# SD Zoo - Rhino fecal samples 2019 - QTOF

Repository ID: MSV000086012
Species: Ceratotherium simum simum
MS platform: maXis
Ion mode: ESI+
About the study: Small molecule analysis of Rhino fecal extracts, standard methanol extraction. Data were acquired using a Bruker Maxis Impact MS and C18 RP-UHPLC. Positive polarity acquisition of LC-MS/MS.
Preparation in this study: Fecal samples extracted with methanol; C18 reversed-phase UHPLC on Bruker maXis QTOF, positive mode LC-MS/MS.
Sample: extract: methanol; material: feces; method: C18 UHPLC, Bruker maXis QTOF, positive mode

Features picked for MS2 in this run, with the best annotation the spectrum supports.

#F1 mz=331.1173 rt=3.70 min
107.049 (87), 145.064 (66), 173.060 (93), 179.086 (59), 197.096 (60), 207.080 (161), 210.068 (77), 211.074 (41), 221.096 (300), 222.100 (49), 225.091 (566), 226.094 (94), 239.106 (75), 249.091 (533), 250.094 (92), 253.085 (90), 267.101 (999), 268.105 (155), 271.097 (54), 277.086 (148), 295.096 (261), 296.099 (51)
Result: C18H19O6+; most likely C18H18O6 as [M+H]+. No structure assigned. (p = 1.00).
Peaks:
  107.049 C7H7O+
  145.064 C10H9O+
  173.060 C11H9O2+
  179.086 C14H11+
  197.096 C14H13O+
  207.080 C15H11O+
  221.096 C16H13O+
  225.091 C15H13O2+
  239.106 C16H15O2+ loss of C2H4O4
  249.091 C17H13O2+ loss of CH6O4
  253.085 C16H13O3+ loss of C2H6O3
  267.101 C17H15O3+ loss of CH2O2 + H2O
  271.097 C16H15O4+ loss of C2H4O2
  277.086 C18H13O3+ loss of 3 H2O
  295.096 C18H15O4+ loss of 2 H2O

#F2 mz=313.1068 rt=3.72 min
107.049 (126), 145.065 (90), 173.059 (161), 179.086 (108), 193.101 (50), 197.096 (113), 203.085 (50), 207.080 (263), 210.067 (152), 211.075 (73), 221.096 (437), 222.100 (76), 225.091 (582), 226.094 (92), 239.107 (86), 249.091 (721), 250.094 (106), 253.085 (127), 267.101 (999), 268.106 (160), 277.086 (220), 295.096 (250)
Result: Ion formula C18H17O5+; adduct and structure open. (p = 1.00).
Peaks:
  107.049 C7H7O+
  145.065 C10H9O+
  173.059 C11H9O2+
  179.086 C14H11+
  193.101 C15H13+
  197.096 C14H13O+
  203.085 C16H11+
  207.080 C15H11O+
  210.067 C14H10O2+•
  211.075 C14H11O2+
  221.096 C16H13O+ loss of C2H4O4
  225.091 C15H13O2+ loss of C3H4O3
  239.107 C16H15O2+ loss of C2H2O3
  249.091 C17H13O2+ loss of CH2O2 + H2O
  253.085 C16H13O3+ loss of C2H4O2
  267.101 C17H15O3+ loss of CH2O2
  277.086 C18H13O3+ loss of 2 H2O
  295.096 C18H15O4+ loss of H2O

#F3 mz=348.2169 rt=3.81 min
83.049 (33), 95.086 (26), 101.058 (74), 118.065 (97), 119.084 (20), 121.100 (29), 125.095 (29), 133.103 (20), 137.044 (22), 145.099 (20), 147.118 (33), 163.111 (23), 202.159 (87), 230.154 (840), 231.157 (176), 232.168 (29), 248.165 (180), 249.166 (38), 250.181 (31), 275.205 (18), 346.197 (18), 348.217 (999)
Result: Ion formula C20H30NO4+; adduct and structure open. (p = 0.99).
Peaks:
  118.065 C8H8N+
  202.159 C14H20N+
  230.154 C15H20NO+
  248.165 C15H22NO2+
  348.217 C20H30NO4+ precursor

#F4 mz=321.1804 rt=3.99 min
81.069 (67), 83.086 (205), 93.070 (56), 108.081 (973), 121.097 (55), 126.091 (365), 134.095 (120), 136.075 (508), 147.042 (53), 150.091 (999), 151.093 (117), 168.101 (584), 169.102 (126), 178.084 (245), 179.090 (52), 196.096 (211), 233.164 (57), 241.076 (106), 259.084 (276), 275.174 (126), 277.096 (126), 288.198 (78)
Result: C17H25N2O4+; most likely C17H24N2O4 as [M+H]+. No structure assigned. (p = 0.88).
Peaks:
  81.069 C6H9+
  83.086 C6H11+
  93.070 C7H9+
  108.081 C7H10N+
  121.097 C4H13N2O2+
  126.091 C7H12NO+
  134.095 C9H12N+
  136.075 C8H10NO+
  150.091 C9H12NO+
  168.101 C9H14NO2+
  196.096 C10H14NO3+
  233.164 C14H21N2O+ loss of C3H4O3
  275.174 C16H23N2O2+ loss of CH2O2

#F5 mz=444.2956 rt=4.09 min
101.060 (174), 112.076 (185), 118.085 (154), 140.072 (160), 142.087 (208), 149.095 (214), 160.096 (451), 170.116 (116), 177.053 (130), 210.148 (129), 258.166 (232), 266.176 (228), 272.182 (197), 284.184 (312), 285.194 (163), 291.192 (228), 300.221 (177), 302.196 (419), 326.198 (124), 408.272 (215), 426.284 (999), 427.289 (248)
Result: Ion formula C23H42NO7+; adduct and structure open. (p = 0.97).
Peaks:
  101.060 C5H9O2+
  112.076 C6H10NO+
  118.085 C5H12NO2+
  142.087 C7H12NO2+
  149.095 C10H13O+
  160.096 C7H14NO3+
  210.148 C12H20NO2+
  266.176 C15H24NO3+
  302.196 C15H28NO5+
  408.272 C23H38NO5+ loss of 2 H2O
  426.284 C23H40NO6+ loss of H2O

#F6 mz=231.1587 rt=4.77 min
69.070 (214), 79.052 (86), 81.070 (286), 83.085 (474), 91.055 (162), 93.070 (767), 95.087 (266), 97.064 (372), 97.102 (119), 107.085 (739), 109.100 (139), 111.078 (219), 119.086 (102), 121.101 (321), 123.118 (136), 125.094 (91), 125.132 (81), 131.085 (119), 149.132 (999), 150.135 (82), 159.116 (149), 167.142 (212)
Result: C12H23O4+; most likely C12H22O4 as [M+H]+. No structure assigned. Class: Fatty Acyls. (p = 0.95).
Peaks:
  69.070 C5H9+
  81.070 C6H9+
  83.085 C6H11+
  91.055 C7H7+
  93.070 C7H9+
  97.064 C6H9O+
  97.102 C7H13+
  107.085 C8H11+
  109.100 C8H13+
  119.086 C9H11+
  121.101 C9H13+
  123.118 C9H15+
  125.132 C9H17+
  131.085 C10H11+
  149.132 C11H17+ loss of CH6O4
  159.116 C12H15+ loss of H8O4

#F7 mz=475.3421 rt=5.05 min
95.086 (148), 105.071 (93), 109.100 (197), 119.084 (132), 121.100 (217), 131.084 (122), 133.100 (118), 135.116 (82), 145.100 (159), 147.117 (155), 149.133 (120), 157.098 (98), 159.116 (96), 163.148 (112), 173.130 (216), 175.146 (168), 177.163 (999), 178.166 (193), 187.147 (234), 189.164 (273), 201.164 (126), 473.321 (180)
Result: Ion formula C29H47O5+; adduct and structure open. Another ion of the same compound would help confirm this. (p = 0.95).
Peaks:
  95.086 C7H11+
  121.100 C9H13+
  147.117 C11H15+
  149.133 C11H17+
  159.116 C12H15+
  163.148 C12H19+
  177.163 C13H21+
  189.164 C14H21+
  201.164 C15H21+

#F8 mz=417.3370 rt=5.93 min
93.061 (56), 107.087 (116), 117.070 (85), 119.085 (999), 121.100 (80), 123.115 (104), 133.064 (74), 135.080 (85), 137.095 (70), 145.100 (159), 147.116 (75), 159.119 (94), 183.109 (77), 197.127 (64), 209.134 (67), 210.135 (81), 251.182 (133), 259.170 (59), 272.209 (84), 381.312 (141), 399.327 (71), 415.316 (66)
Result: C27H45O3+; most likely C27H44O3 as [M+H]+. No structure assigned. (p = 0.90).
Ranked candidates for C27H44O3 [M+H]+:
  Calcitriol, C=C1C(=CC=C2CCCC3(C)C2CCC3C(C)CCCC(C)(C)O)CC(O)CC1O 47%
  Secalciferol, C=C1CCC(O)CC1=CC=C1CCCC2(C)C1CCC2C(C)CCC(O)C(C)(C)O 29%
  6-hydroperoxy-9,10-seco-4,7,10(19)-cholestatrien-3-ol, C=C1CCC(O)C=C1C(C=C1CCCC2(C)C1CCC2C(C)CCCC(C)C)OO 4%
  other 20%
Peaks:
  117.070 C9H9+
  119.085 C9H11+
  121.100 C9H13+
  133.064 C9H9O+
  135.080 C9H11O+
  137.095 C9H13O+
  147.116 C11H15+
  259.170 C17H23O2+

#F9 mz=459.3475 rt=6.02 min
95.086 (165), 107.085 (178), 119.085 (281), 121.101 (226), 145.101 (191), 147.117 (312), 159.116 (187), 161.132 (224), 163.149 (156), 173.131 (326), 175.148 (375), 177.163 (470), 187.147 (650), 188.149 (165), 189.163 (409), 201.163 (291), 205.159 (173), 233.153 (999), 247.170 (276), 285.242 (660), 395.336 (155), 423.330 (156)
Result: C29H47O4+; most likely C29H46O4 as [M+H]+. No structure assigned. Class: Prenol lipids. (p = 0.97).
Peaks:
  95.086 C7H11+
  107.085 C8H11+
  119.085 C9H11+
  121.101 C9H13+
  145.101 C11H13+
  147.117 C11H15+
  159.116 C12H15+
  161.132 C12H17+
  163.149 C12H19+
  173.131 C13H17+
  175.148 C13H19+
  177.163 C13H21+
  189.163 C14H21+
  201.163 C15H21+
  205.159 C14H21O+
  233.153 C15H21O2+
  247.170 C16H23O2+
  285.242 C17H33O3+

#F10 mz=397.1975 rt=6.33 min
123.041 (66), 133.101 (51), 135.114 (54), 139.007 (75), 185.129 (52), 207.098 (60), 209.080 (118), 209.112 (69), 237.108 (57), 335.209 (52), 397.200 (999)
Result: Not annotated.

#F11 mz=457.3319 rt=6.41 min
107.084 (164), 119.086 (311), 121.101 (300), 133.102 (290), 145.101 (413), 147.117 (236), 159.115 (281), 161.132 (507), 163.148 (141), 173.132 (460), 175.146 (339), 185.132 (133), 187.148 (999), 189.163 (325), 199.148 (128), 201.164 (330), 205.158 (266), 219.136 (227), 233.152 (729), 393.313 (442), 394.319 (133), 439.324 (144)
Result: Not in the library, but it fragments like Maslinic acid (CC1(C)CCC2(C(=O)O)CCC3(C)C(=CCC4C5(C)CC(O)C(O)C(C)(C)C5CCC43C)C2C1) offset by -16.0313 = -CH4. Ion C29H45O4+, neutral C29H44O4. Treat the relationship as a lead only.
Peaks:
  107.084 C8H11+
  119.086 C9H11+
  121.101 C9H13+
  133.102 C10H13+
  145.101 C11H13+
  147.117 C11H15+
  161.132 C12H17+
  163.148 C12H19+
  173.132 C13H17+
  185.132 C14H17+
  187.148 C14H19+
  189.163 C14H21+
  199.148 C15H19+
  201.164 C15H21+
  205.158 C14H21O+
  233.152 C15H21O2+

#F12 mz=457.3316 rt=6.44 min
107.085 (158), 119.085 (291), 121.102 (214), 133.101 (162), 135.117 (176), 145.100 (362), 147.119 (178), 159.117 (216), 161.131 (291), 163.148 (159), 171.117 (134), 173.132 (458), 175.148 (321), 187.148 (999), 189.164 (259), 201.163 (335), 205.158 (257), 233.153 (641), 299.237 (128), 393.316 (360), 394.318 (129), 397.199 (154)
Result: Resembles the [M+H]+ spectrum of Maslinic acid (CC1(C)CCC2(C(=O)O)CCC3(C)C(=CCC4C5(C)CC(O)C(O)C(C)(C)C5CCC43C)C2C1, m/z 473.3625); the precursor differs by -CH4. Ion C29H45O4+, neutral C29H44O4. The link is tentative.
Peaks:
  107.085 C8H11+
  119.085 C9H11+
  121.102 C9H13+
  133.101 C10H13+
  135.117 C10H15+
  145.100 C11H13+
  159.117 C12H15+
  161.131 C12H17+
  163.148 C12H19+
  171.117 C13H15+
  173.132 C13H17+
  175.148 C13H19+
  187.148 C14H19+
  189.164 C14H21+
  201.163 C15H21+
  205.158 C14H21O+
  233.153 C15H21O2+
  393.316 C28H41O+ loss of CH2O2 + H2O

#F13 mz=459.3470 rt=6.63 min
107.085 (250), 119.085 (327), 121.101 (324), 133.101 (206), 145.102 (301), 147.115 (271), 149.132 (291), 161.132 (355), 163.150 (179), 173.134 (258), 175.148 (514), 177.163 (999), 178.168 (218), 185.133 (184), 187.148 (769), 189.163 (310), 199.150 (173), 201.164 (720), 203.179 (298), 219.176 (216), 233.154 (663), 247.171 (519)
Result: C29H47O4+; most likely C29H46O4 as [M+H]+. No structure assigned. (p = 0.97).
Peaks:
  107.085 C8H11+
  119.085 C9H11+
  121.101 C9H13+
  133.101 C10H13+
  149.132 C11H17+
  161.132 C12H17+
  175.148 C13H19+
  177.163 C13H21+
  187.148 C14H19+
  189.163 C14H21+
  201.164 C15H21+
  203.179 C15H23+
  233.154 C15H21O2+

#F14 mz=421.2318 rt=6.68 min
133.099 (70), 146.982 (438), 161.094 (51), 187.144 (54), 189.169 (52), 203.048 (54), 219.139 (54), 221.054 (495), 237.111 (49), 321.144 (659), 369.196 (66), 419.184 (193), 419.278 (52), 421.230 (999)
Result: C18H39NaO7P+; most likely C18H39O7P as [M+Na]+. No structure assigned. Class: Organic phosphoric acids and derivatives. (p = 0.96).
Ranked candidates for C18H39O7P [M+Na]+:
  Tri(butoxyethyl)phosphate, CCCCOCCOP(=O)(OCCOCCCC)OCCOCCCC 17%
  other 83%
Peaks:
  146.982 C2H5NaO4P+
  221.054 C6H15NaO5P+
  321.144 C12H27NaO6P+
  421.230 C18H39NaO7P+ precursor

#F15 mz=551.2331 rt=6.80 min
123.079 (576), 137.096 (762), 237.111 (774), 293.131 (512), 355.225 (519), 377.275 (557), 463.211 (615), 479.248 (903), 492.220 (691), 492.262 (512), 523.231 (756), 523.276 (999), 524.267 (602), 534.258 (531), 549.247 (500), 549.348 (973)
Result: No confident match or formula.

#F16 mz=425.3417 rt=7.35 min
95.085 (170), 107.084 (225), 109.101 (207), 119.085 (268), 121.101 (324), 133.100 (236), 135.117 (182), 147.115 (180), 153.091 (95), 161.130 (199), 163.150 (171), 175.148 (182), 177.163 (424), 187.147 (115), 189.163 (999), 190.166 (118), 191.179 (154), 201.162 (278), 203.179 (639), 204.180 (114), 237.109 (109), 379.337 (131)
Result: Ion formula C29H45O2+; adduct and structure open. (p = 1.00).
Peaks:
  95.085 C7H11+
  107.084 C8H11+
  109.101 C8H13+
  119.085 C9H11+
  121.101 C9H13+
  133.100 C10H13+
  135.117 C10H15+
  153.091 C9H13O2+
  175.148 C13H19+
  177.163 C13H21+
  187.147 C14H19+
  189.163 C14H21+
  191.179 C14H23+
  203.179 C15H23+
  379.337 C28H43+ loss of CH2O2

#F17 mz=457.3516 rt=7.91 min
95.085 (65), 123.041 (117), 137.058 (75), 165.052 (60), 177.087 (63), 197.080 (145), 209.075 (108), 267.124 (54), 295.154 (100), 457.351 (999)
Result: Unassigned.

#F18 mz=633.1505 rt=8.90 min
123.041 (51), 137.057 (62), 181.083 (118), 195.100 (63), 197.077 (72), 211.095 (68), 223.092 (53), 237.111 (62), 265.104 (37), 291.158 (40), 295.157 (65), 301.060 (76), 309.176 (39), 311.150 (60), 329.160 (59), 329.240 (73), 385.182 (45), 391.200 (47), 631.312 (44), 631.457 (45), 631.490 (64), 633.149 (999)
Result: No confident match or formula.

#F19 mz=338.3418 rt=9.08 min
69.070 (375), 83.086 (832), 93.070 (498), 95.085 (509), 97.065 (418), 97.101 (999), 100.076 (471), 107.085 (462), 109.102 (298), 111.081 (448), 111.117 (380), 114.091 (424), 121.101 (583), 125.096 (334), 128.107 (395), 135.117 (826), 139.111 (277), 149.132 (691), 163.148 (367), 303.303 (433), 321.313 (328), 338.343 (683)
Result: Ion formula C22H44NO+; adduct and structure open. Class: Fatty Acyls. (p = 1.00).
Peaks:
  69.070 C5H9+
  83.086 C6H11+
  93.070 C7H9+
  95.085 C7H11+
  97.065 C6H9O+
  97.101 C7H13+
  100.076 C5H10NO+
  107.085 C8H11+
  109.102 C8H13+
  111.081 C7H11O+
  111.117 C8H15+
  114.091 C6H12NO+
  121.101 C9H13+
  125.096 C8H13O+
  128.107 C7H14NO+
  135.117 C10H15+
  139.111 C9H15O+
  149.132 C11H17+
  163.148 C12H19+
  303.303 C22H39+ loss of H2O + NH3
  321.313 C22H41O+ loss of NH3
  338.343 C22H44NO+ precursor

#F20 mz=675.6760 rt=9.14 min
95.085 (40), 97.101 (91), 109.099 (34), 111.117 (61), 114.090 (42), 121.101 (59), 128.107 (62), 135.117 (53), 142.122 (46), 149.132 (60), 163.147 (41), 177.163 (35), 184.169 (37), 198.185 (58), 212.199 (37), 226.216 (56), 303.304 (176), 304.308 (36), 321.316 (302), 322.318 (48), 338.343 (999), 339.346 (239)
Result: Ion formula C44H87N2O2+; adduct and structure open. Class: Fatty Acyls. (p = 0.99).
Peaks:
  95.085 C7H11+
  97.101 C7H13+
  111.117 C8H15+
  121.101 C9H13+
  128.107 C7H14NO+
  135.117 C10H15+
  142.122 C8H16NO+
  149.132 C11H17+
  163.147 C12H19+
  198.185 C12H24NO+
  226.216 C14H28NO+
  303.304 C22H39+
  321.316 C22H41O+
  338.343 C22H44NO+

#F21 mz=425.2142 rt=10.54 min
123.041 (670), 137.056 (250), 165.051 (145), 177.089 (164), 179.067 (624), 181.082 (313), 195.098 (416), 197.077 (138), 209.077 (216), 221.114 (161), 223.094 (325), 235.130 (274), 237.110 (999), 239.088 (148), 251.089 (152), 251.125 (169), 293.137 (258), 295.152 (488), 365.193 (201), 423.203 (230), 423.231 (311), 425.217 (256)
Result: C20H34NaO8+; most likely C20H34O8 as [M+Na]+. No structure assigned. (p = 0.90).
Peaks:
  123.041 C5H8NaO2+
  165.051 C7H10NaO3+
  177.089 C9H14NaO2+
  179.067 C8H12NaO3+
  195.098 C9H16NaO3+
  221.114 C11H18NaO3+
  223.094 C10H16NaO4+
  235.130 C12H20NaO3+
  237.110 C11H18NaO4+
  239.088 C10H16NaO5+
  251.089 C11H16NaO5+
  251.125 C12H20NaO4+
  295.152 C14H24NaO5+
  365.193 C18H30NaO6+ loss of C2H4O2
  425.217 C20H34NaO8+ precursor

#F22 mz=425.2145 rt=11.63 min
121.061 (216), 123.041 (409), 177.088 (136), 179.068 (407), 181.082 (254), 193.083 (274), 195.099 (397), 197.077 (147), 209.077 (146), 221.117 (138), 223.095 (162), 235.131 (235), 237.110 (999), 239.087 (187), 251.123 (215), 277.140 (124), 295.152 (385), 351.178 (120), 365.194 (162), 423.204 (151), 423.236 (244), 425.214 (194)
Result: C20H34NaO8+; most likely C20H34O8 as [M+Na]+. No structure assigned. (p = 0.90).
Peaks:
  121.061 C6H10NaO+
  123.041 C5H8NaO2+
  177.088 C9H14NaO2+
  179.068 C8H12NaO3+
  181.082 C8H14NaO3+
  193.083 C9H14NaO3+
  195.099 C9H16NaO3+
  197.077 C8H14NaO4+
  209.077 C9H14NaO4+
  221.117 C13H17O3+
  223.095 C10H16NaO4+
  235.131 C12H20NaO3+
  237.110 C11H18NaO4+
  277.140 C14H22NaO4+
  295.152 C14H24NaO5+
  365.194 C18H30NaO6+ loss of C2H4O2
  425.214 C20H34NaO8+ precursor
